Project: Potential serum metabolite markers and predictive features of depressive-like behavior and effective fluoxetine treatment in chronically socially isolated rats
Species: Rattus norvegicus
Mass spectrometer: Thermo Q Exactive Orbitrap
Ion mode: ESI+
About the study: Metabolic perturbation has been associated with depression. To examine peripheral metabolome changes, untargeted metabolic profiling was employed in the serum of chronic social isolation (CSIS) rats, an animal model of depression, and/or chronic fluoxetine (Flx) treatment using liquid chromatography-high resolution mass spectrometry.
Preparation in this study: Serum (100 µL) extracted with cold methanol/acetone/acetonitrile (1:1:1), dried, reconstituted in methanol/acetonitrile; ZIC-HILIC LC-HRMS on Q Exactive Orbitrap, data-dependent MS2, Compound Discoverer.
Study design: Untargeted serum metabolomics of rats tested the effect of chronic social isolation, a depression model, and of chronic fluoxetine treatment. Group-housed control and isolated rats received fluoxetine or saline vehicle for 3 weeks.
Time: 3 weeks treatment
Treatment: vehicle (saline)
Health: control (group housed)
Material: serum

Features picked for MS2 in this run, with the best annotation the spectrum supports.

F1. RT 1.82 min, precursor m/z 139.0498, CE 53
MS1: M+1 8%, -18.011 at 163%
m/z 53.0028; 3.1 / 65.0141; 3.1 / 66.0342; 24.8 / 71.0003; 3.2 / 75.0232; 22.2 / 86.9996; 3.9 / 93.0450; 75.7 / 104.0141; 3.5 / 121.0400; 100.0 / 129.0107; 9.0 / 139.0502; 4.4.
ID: C6H7N2O2+; most likely C6H6N2O2 as [M+H]+. No structure assigned.
Ranked candidates for C6H6N2O2 [M+H]+: 0.35 Urocanic acid, O=C(O)C=Cc1cnc[nH]1 | 0.09 2-aminonicotinic acid, Nc1ncccc1C(=O)O | 0.56 none of these
Peak assignments: 139.0502: C6H7N2O2+ (precursor) | 121.0400: C6H5N2O+ | 93.0450: C5H5N2+ | 66.0342: C4H4N+

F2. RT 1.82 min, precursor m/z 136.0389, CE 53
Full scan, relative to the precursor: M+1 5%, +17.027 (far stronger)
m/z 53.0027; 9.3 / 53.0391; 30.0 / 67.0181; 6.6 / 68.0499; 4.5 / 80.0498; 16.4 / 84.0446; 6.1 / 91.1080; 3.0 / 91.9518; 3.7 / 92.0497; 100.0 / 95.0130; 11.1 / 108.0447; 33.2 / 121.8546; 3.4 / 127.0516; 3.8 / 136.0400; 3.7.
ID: Ion formula C7H6NO2+; adduct and structure open. Likely class: Pyridines and derivatives.
Peak assignments: 136.0400: C7H6NO2+ (precursor) | 108.0447: C6H6NO+ | 95.0130: C5H3O2+ | 92.0497: C6H6N+ | 80.0498: C5H6N+ | 67.0181: C4H3O+ | 53.0391: C4H5+ | 53.0027: C3HO+

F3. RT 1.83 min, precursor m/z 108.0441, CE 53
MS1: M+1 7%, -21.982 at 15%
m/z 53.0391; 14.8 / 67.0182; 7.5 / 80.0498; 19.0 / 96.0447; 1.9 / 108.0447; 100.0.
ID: Ion formula C6H6NO+; adduct and structure open. Possibly formed in the source.
Peak assignments: 108.0447: C6H6NO+ (precursor) | 80.0498: C5H6N+ | 67.0182: C4H3O+ | 53.0391: C4H5+

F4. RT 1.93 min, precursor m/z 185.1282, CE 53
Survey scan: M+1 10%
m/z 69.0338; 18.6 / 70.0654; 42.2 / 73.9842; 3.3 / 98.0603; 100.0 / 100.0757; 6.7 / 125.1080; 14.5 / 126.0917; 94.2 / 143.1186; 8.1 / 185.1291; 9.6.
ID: Ion formula C9H17N2O2+; adduct and structure open.
Peak assignments: 185.1291: C9H17N2O2+ (precursor) | 143.1186: C7H15N2O+ | 126.0917: C7H12NO+ | 125.1080: C7H13N2+ | 100.0757: C5H10NO+ | 98.0603: C5H8NO+ | 70.0654: C4H8N+ | 69.0338: C4H5O+

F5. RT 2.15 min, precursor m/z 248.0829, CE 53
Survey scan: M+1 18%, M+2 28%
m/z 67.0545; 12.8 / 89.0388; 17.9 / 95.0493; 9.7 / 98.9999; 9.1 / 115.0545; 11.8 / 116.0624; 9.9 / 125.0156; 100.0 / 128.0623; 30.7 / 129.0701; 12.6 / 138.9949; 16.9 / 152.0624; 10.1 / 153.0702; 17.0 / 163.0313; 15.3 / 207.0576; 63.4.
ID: Ion formula C14H15ClNO+; adduct and structure open. This ion alone may not settle the call.
Peak assignments: 207.0576: C12H12ClO+ | 163.0313: C10H8Cl+ | 153.0702: C12H9+ | 152.0624: C12H8+• | 138.9949: C7H4ClO+ | 129.0701: C10H9+ | 128.0623: C10H8+• | 125.0156: C7H6Cl+ | 115.0545: C9H7+ | 98.9999: C5H4Cl+ | 95.0493: C6H7O+ | 89.0388: C7H5+ | 67.0545: C5H7+

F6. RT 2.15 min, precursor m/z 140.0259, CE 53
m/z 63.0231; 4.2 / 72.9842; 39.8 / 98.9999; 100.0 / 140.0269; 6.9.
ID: Best ion formula, uncertain: C7H7ClN+.
Peak assignments: 140.0269: C7H7ClN+ (precursor) | 98.9999: C5H4Cl+ | 72.9842: C3H2Cl+ | 63.0231: C5H3+

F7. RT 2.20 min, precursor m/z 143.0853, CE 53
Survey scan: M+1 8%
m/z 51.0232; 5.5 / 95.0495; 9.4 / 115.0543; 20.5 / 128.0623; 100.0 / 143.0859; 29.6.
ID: Ion formula C11H11+; adduct and structure open.
Peak assignments: 143.0859: C11H11+ (precursor) | 128.0623: C10H8+• | 115.0543: C9H7+ | 51.0232: C4H3+

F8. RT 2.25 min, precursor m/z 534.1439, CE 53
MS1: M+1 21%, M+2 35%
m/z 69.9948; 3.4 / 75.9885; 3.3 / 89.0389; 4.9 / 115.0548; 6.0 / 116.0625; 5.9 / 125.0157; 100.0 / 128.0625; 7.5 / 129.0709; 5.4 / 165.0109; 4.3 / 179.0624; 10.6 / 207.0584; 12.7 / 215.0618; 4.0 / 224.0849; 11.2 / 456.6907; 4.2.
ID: Not annotated.

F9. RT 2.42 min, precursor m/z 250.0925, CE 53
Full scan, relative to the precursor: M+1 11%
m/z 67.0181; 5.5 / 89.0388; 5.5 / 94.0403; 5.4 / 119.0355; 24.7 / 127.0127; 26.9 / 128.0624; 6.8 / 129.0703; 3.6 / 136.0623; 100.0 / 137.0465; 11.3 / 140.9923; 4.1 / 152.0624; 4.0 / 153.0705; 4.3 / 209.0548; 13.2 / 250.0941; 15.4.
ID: C10H12N5O3+; most likely C10H11N5O3 as [M+H]+. No structure assigned. Likely class: Imidazopyrimidines.
Ranked candidates for C10H11N5O3 [M+H]+: 0.13 Nc1ncnc2c1ncn2C1C=C(O)C(CO)O1 (in silico) | 0.11 Nc1ncnc2c1ncn2C1OC(CO)C=C1O | 0.07 Nc1ncnc2c1ncn2C1OC(CO)C2OC21 | 0.69 none of these
Peak assignments: 250.0941: C10H12N5O3+ (precursor) | 209.0548: C7H7N5O3+• | 137.0465: C5H5N4O+ | 136.0623: C5H6N5+ | 119.0355: C5H3N4+ | 94.0403: C4H4N3+ | 89.0388: C7H5+ | 67.0181: C4H3O+

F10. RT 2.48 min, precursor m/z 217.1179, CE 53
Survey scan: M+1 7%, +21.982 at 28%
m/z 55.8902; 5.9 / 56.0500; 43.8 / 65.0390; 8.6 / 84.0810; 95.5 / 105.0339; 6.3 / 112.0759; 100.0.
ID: C9H17N2O4+; most likely C9H16N2O4 as [M+H]+. No structure assigned.
Ranked candidates for C9H16N2O4 [M+H]+: 0.15 2-acetamido-6-formamidohexanoic acid, CC(=O)NC(CCCCNC=O)C(=O)O (in silico) | 0.03 2,5-Bis(acetylamino)pentanoic acid, CC(=O)NCCCC(NC(C)=O)C(=O)O | 0.03 6-acetamido-2-formamidohexanoic acid, CC(=O)NCCCCC(NC=O)C(=O)O | 0.79 none of these
Peak assignments: 112.0759: C6H10NO+ | 105.0339: C7H5O+ | 84.0810: C5H10N+ | 65.0390: C5H5+ | 56.0500: C3H6N+

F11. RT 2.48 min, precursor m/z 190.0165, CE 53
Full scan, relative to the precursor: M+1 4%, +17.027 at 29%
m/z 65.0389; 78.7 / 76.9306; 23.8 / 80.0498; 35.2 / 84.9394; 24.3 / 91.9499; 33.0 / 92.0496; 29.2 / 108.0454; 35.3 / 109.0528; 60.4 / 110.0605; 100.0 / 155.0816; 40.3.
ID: C6H8NO4S+; most likely C6H7NO4S as [M+H]+. No structure assigned.
Ranked candidates for C6H7NO4S [M+H]+: 0.16 2-Aminophenyl sulfate, Nc1ccccc1OS(=O)(=O)O | 0.05 4-aminophenyl hydrogen sulfate, Nc1ccc(OS(=O)(=O)O)cc1 | 0.79 none of these
Peak assignments: 110.0605: C6H8NO+ | 109.0528: C6H7NO+• | 108.0454: C6H6NO+ | 92.0496: C6H6N+ | 80.0498: C5H6N+ | 65.0389: C5H5+

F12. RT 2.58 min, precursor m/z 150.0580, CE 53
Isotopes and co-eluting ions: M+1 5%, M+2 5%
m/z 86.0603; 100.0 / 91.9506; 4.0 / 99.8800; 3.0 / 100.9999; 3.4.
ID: Ion formula C5H12NO2S+; adduct and structure open.
Peak assignments: 86.0603: C4H8NO+

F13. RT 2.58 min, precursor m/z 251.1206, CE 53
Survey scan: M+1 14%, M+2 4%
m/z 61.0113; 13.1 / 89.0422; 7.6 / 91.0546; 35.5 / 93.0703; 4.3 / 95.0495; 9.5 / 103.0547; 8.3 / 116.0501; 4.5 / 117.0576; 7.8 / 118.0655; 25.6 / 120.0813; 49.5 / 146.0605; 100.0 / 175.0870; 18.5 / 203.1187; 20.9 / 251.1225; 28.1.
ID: Ion formula C13H19N2OS+; adduct and structure open.
Peak assignments: 251.1225: C13H19N2OS+ (precursor) | 203.1187: C12H15N2O+ | 175.0870: C10H11N2O+ | 146.0605: C9H8NO+ | 120.0813: C8H10N+ | 118.0655: C8H8N+ | 116.0501: C8H6N+ | 103.0547: C8H7+ | 95.0495: C6H7O+ | 93.0703: C7H9+ | 91.0546: C7H7+ | 89.0422: C4H9S+ | 61.0113: C2H5S+

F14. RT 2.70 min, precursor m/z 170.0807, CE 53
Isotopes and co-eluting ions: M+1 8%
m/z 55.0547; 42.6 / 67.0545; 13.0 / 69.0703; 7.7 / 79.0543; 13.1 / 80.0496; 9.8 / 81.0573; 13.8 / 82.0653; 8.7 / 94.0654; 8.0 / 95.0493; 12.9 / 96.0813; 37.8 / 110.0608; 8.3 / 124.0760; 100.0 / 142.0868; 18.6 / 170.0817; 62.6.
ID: Ion formula C8H12NO3+; adduct and structure open.
Peak assignments: 170.0817: C8H12NO3+ (precursor) | 142.0868: C7H12NO2+ | 124.0760: C7H10NO+ | 110.0608: C6H8NO+ | 96.0813: C6H10N+ | 95.0493: C6H7O+ | 94.0654: C6H8N+ | 82.0653: C5H8N+ | 80.0496: C5H6N+ | 79.0543: C6H7+ | 69.0703: C5H9+ | 67.0545: C5H7+ | 55.0547: C4H7+

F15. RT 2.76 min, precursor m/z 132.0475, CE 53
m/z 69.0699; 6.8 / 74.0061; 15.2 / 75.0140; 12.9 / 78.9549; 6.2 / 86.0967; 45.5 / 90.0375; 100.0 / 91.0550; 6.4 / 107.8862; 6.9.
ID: Ion formula C5H10NOS+; adduct and structure open.
Ranked candidates for C5H9NOS [M+H]+: 0.35 N-(2-methylsulfanylethenyl)acetamide, CSC=CNC(C)=O | 0.65 none of these
Peak assignments: 90.0375: C3H8NS+ | 74.0061: C2H4NS+ | 69.0699: C5H9+

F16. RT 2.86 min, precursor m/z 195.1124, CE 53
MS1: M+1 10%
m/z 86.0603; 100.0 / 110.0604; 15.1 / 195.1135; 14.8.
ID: Ion formula C10H15N2O2+; adduct and structure open.
Peak assignments: 195.1135: C10H15N2O2+ (precursor) | 110.0604: C6H8NO+ | 86.0603: C4H8NO+

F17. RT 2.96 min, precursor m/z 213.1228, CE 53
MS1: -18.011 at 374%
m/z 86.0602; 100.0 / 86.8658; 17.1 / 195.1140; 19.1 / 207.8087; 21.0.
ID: Ion formula C10H17N2O3+; adduct and structure open.
Peak assignments: 195.1140: C10H15N2O2+ | 86.0602: C4H8NO+

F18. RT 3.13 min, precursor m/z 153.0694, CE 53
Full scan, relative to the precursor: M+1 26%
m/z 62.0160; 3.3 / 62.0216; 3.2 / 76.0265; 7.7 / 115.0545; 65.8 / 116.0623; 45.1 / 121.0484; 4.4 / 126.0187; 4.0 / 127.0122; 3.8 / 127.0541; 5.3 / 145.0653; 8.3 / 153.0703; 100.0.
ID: Ion formula C12H9+; adduct and structure open.
Peak assignments: 153.0703: C12H9+ (precursor) | 127.0541: C10H7+ | 115.0545: C9H7+

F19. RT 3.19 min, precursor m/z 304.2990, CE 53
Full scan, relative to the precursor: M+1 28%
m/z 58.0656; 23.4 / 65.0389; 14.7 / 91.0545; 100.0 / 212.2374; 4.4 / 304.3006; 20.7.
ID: Benzododecinium, CCCCCCCCCCCC[N+](C)(C)Cc1ccccc1 or a close isomer (C21H38N, [M]+).
Ranked candidates for C21H38N [M]+: 0.90 Benzododecinium, CCCCCCCCCCCC[N+](C)(C)Cc1ccccc1 | 0.10 none of these
Peak assignments: 304.3006: C21H38N+ (precursor) | 212.2374: C14H30N+ | 91.0545: C7H7+ | 65.0389: C5H5+ | 58.0656: C3H8N+

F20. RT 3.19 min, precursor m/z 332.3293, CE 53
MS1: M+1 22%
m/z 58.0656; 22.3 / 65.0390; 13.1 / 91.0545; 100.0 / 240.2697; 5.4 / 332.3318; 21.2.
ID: Benzyl-dimethyl-tetradecylammonium, CCCCCCCCCCCCCC[N+](C)(C)Cc1ccccc1 or a close isomer (C23H42N, [M]+). Likely class: Benzene and substituted derivatives.
Ranked candidates for C23H42N [M]+: 0.94 Benzyl-dimethyl-tetradecylammonium, CCCCCCCCCCCCCC[N+](C)(C)Cc1ccccc1 | 0.06 none of these
Peak assignments: 332.3318: C23H42N+ (precursor) | 240.2697: C16H34N+ | 91.0545: C7H7+ | 65.0390: C5H5+ | 58.0656: C3H8N+
